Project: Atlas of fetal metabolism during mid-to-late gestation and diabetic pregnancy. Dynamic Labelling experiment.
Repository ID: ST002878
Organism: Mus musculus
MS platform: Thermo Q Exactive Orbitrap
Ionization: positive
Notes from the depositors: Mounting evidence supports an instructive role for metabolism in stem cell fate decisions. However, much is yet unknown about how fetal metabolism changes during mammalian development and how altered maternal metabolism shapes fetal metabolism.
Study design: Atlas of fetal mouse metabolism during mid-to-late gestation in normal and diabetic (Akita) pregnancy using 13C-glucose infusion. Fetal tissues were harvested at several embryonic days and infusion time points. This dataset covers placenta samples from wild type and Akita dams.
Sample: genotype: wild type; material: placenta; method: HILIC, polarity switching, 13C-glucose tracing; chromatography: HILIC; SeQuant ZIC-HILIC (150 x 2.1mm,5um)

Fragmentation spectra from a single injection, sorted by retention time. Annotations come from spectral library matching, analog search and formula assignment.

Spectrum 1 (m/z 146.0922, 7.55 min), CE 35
LARGE (> 50 %): [146.092 [C5H12N3O2+ precursor]]
MEDIUM (15–50 %): [104.071 [C4H10NO2+ (loss of CH2N2)], 87.045 [C4H7O2+ (loss of CH5N3)], 86.061 [C4H8NO+ (loss of CH4N2O)]]
SMALL (≤ 15 %): [129.066 [C5H9N2O2+ (loss of NH3)], 128.082 [C5H10N3O+ (loss of H2O)], 111.055 [C5H7N2O+ (loss of H2O + NH3)], 105.001, 100.022, 86.990, 60.056, 58.996]
Assignment: Likely formula C5H11N3O2 ([M+H]+, ion C5H12N3O2+). Class: Carboxylic acids and derivatives. Confidence 1.00.
Candidates for C5H11N3O2 [M+H]+, with the chance of each: 4-guanidinobutanoic acid, NC(N)=NCCCC(=O)O: 0.30 | 4-(hydrazinylmethylideneamino)butanoic acid, NN=CNCCCC(=O)O: 0.30 | none of these: 0.40

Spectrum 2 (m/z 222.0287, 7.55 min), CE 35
LARGE (> 50 %): [86.097 [C5H12N+]]
MEDIUM (15–50 %): [222.029 [C5H14KNO4P+ precursor], 162.956 [C2H5KO4P+ (loss of C3H9N)]]
SMALL (≤ 15 %): [130.062, 71.073]
Assignment: Phosphocholine, C[N+](C)(C)CCOP(=O)([O-])O; C5H14NO4P, [M+K]+. No standard was run. Confidence 0.92.
Candidates for C5H14NO4P [M+K]+, with the chance of each: Phosphocholine, C[N+](C)(C)CCOP(=O)([O-])O: 0.92 | none of these: 0.08

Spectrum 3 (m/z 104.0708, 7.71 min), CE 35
LARGE (> 50 %): [87.044 [C4H7O2+ (loss of NH3)]]
MEDIUM (15–50 %): [86.060 [C4H8NO+ (loss of H2O)], 69.034 [C4H5O+ (loss of H2O + NH3)]]
SMALL (≤ 15 %): [104.071 [C4H10NO2+ precursor], 60.081 [C3H10N+ (loss of CO2)], 58.066]
Assignment: Neutral formula C4H9NO2 ([M+H]+); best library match gamma-Aminobutyric acid, SMILES C(=O)(O)CCCN. The isomer 3-aminoisobutanoic acid (CC(CN)C(=O)O) fits about as well. Class: Organic acids and derivatives / Carboxylic acids and derivatives.

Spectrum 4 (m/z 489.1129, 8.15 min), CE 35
LARGE (> 50 %): [264.040, 184.073 [C5H15NO4P+]]
MEDIUM (15–50 %): [117.055 [C5H9O3+]]
SMALL (≤ 15 %): [398.876, 201.068, 147.853]
Assignment: The ion is C14H27N4O11P2+. Class: Pyrimidine nucleotides. Confidence 0.99.

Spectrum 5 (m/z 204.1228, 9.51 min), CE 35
LARGE (> 50 %): [85.029 [C4H5O2+ acylcarnitine marker]]
MEDIUM (15–50 %): [204.122 [C9H18NO4+ precursor], 145.050 [C6H9O4+ (loss of C3H9N)], 126.055 [C6H8NO2+ (loss of C3H10O2)]]
SMALL (≤ 15 %): [178.232, 138.055 [C7H8NO2+ (loss of C2H10O2)], 113.864, 84.000]
Assignment: Acetylcarnitine, CC(=O)OC(CC(=O)O)C[N+](C)(C)C; C9H18NO4, [M]+. No standard was run. Confidence 0.94.
Candidates for C9H18NO4 [M]+, with the chance of each: Acetylcarnitine, CC(=O)OC(CC(=O)O)C[N+](C)(C)C: 0.94 | none of these: 0.06

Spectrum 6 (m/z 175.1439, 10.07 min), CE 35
LARGE (> 50 %): [130.086 [C6H12NO2+ (loss of C2H7N)], 84.081 [C5H10N+ (loss of C3H9NO2)]]
MEDIUM (15–50 %): [175.144 [C8H19N2O2+ precursor], 130.123 [C7H16NO+ (loss of CH3NO)]]
SMALL (≤ 15 %): [158.117]
Assignment: Likely formula C8H18N2O2 ([M+H]+, ion C8H19N2O2+). Class: Carboxylic acids and derivatives. Confidence 0.81.
Candidates for C8H18N2O2 [M+H]+, with the chance of each: N6,N6-Dimethyllysine, CN(C)CCCCC(N)C(=O)O: 0.38 | 2-amino-6-(ethylamino)hexanoic acid, CCNCCCCC(N)C(=O)O: 0.05 | none of these: 0.57

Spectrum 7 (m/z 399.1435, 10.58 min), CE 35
LARGE (> 50 %): [250.094 [C10H12N5O3+], 136.062 [C5H6N5+], 102.055 [C4H8NO2+], 97.029 [C5H5O2+]]
MEDIUM (15–50 %): [60.935, 53.034]
Assignment: The ion is C15H23N6O5S+. Class: 5'-deoxyribonucleosides. Confidence 1.00.

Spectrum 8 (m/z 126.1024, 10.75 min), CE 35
LARGE (> 50 %): [109.076 [C6H9N2+ (loss of NH3)]]
MEDIUM (15–50 %): [126.103 [C6H12N3+ precursor]]
SMALL (≤ 15 %): [97.076 [C5H9N2+ (loss of CH3N)], 68.050]
Assignment: Likely formula C6H11N3 ([M+H]+, ion C6H12N3+). Class: Organonitrogen compounds. Confidence 1.00.

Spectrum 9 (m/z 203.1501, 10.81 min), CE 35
LARGE (> 50 %): [203.150 [C8H19N4O2+ precursor], 116.071 [C5H10NO2+ (loss of C3H9N3)], 70.066 [C4H8N+]]
MEDIUM (15–50 %): [172.107 [C7H14N3O2+ (loss of CH5N)], 158.129 [C7H16N3O+ (loss of CH3NO)], 133.097 [C5H13N2O2+ (loss of C3H6N2)], 115.087 [C5H11N2O+ (loss of C3H8N2O)], 88.087 [C3H10N3+], 71.061 [C3H7N2+]]
SMALL (≤ 15 %): [72.082 [C4H10N+]]
Assignment: Level 2: Symmetric dimethylarginine | C8H18N4O2 | [M+H]+ | CN=C(NC)NCCCC(N)C(=O)O Ambiguous: N,N-dimethylarginine (CN(C)C(=N)NCCCC(N)C(=O)O) fits too. Compound class: Carboxylic acids and derivatives.

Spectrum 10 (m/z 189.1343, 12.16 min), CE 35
LARGE (> 50 %): [189.134 [C7H17N4O2+ precursor], 130.086 [C6H12NO2+ (loss of CH5N3)], 116.071 [C5H10NO2+ (loss of C2H7N3)], 84.081 [C5H10N+], 74.072, 70.066 [C4H8N+]]
MEDIUM (15–50 %): [158.092 [C6H12N3O2+ (loss of CH5N)], 144.113 [C6H14N3O+ (loss of CH3NO)], 60.081 [C3H10N+]]
SMALL (≤ 15 %): [172.108 [C7H14N3O2+ (loss of NH3)], 146.103, 144.138, 133.097 [C5H13N2O2+ (loss of C2H4N2)], 115.087 [C5H11N2O+ (loss of C2H6N2O)], 72.081 [C4H10N+]]
Assignment: The ion is C7H17N4O2+. Class: Carboxylic acids and derivatives. Confidence 1.00.

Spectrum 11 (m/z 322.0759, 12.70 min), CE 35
LARGE (> 50 %): [212.055 [C9H10NO5+], 194.045 [C9H8NO4+], 84.045 [C4H6NO+]]
MEDIUM (15–50 %): [240.050 [C10H10NO6+ (loss of CH6O4)], 222.040 [C10H8NO5+], 174.040 [C6H8NO5+], 130.050 [C5H8NO3+], 102.055 [C4H8NO2+], 85.029 [C4H5O2+]]
SMALL (≤ 15 %): [258.061 [C10H12NO7+ (loss of CH2O2 + H2O)], 230.066, 226.035, 212.035, 198.040, 184.061 [C8H10NO4+], 180.030 [C8H6NO4+], 176.034 [C9H6NO3+], 166.050 [C8H8NO3+], 156.028 [C6H6NO4+], 152.034, 138.018 [C6H4NO3+], 129.018 [C5H5O4+], 56.050]
Assignment: Likely formula C11H15NO10 ([M+H]+, ion C11H16NO10+). Class: Carboxylic acids and derivatives. Confidence 1.00.
Candidates for C11H15NO10 [M+H]+, with the chance of each: O=C(O)CCC(NC(=O)CC(O)(CC(=O)O)C(=O)O)C(=O)O: 0.30 | O=C(O)CCC(NC(=O)C(O)(CC(=O)O)CC(=O)O)C(=O)O: 0.23 | NC(CCC(=O)O)C(=O)OC(CC(=O)O)(CC(=O)O)C(=O)O: 0.05 | none of these: 0.42

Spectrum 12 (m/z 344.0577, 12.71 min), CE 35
LARGE (> 50 %): [215.016 [C6H8NaO7+], 170.042 [C5H9NNaO4+], 152.032 [C5H7NNaO3+]]
MEDIUM (15–50 %): [344.059 [C11H15NNaO10+ precursor]]
SMALL (≤ 15 %): [197.006 [C6H6NaO6+], 169.011 [C5H6NaO5+], 124.037 [C4H7NNaO2+]]
Assignment: Likely formula C11H15NO10 ([M+Na]+, ion C11H15NNaO10+). Class: Carboxylic acids and derivatives. Confidence 0.97.
Candidates for C11H15NO10 [M+Na]+, with the chance of each: O=C(O)CCC(NC(=O)CC(O)(CC(=O)O)C(=O)O)C(=O)O: 0.16 | O=C(O)CCC(NC(=O)C(O)(CC(=O)O)CC(=O)O)C(=O)O: 0.05 | NC(CCC(=O)OC(CC(=O)O)(CC(=O)O)C(=O)O)C(=O)O: 0.05 | NC(CCC(=O)O)C(=O)OC(CC(=O)O)(CC(=O)O)C(=O)O: 0.04 | none of these: 0.70

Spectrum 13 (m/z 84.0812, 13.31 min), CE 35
LARGE (> 50 %): [84.081 [C5H10N+ precursor]]
SMALL (≤ 15 %): [67.055 [C5H7+ (loss of NH3)], 56.050 [C3H6N+ (loss of C2H4)], 51.060]
Assignment: The ion is C5H10N+. Confidence 1.00.
Candidates for C5H11NO [M+H-H2O]+, with the chance of each: Prolinol, OCC1CCCN1: 0.16 | piperidin-4-ol, OC1CCNCC1: 0.05 | none of these: 0.79

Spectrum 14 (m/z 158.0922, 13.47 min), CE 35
LARGE (> 50 %): [158.092 [C6H12N3O2+ precursor]]
MEDIUM (15–50 %): [112.087 [C5H10N3+ (loss of CH2O2)], 70.066 [C4H8N+ (loss of C2H4N2O2)]]
SMALL (≤ 15 %): [136.975, 116.071 [C5H10NO2+ (loss of CH2N2)], 112.076]
Assignment: Likely formula C6H11N3O2 ([M+H]+, ion C6H12N3O2+). Class: Carboxylic acids and derivatives. Confidence 0.97.

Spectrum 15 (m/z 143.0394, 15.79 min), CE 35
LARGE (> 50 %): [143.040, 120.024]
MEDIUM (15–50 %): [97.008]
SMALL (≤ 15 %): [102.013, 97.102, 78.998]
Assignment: No annotation.

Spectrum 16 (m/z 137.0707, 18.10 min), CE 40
LARGE (> 50 %): [137.071 [C7H9N2O+ precursor]]
SMALL (≤ 15 %): [110.060 [C6H8NO+ (loss of HCN)], 94.065 [C6H8N+ (loss of HNCO)], 81.959, 81.070 [C6H9+ (loss of CN2O)]]
Assignment: The ion is C7H9N2O+. Confidence 0.97.

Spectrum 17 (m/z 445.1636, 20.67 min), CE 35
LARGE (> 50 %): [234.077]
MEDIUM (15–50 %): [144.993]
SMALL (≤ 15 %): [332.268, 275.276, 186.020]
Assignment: The ion is C14H34N2NaO8S2+. Another ion of the same compound would help confirm this. Confidence 0.98.

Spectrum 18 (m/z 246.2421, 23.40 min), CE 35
LARGE (> 50 %): [246.243 [C14H32NO2+ precursor]]
SMALL (≤ 15 %): [235.220, 228.232 [C14H30NO+ (loss of H2O)], 173.181, 116.843, 106.086, 102.092, 88.076, 70.065]
Assignment: The ion is C14H32NO2+. Confidence 1.00.
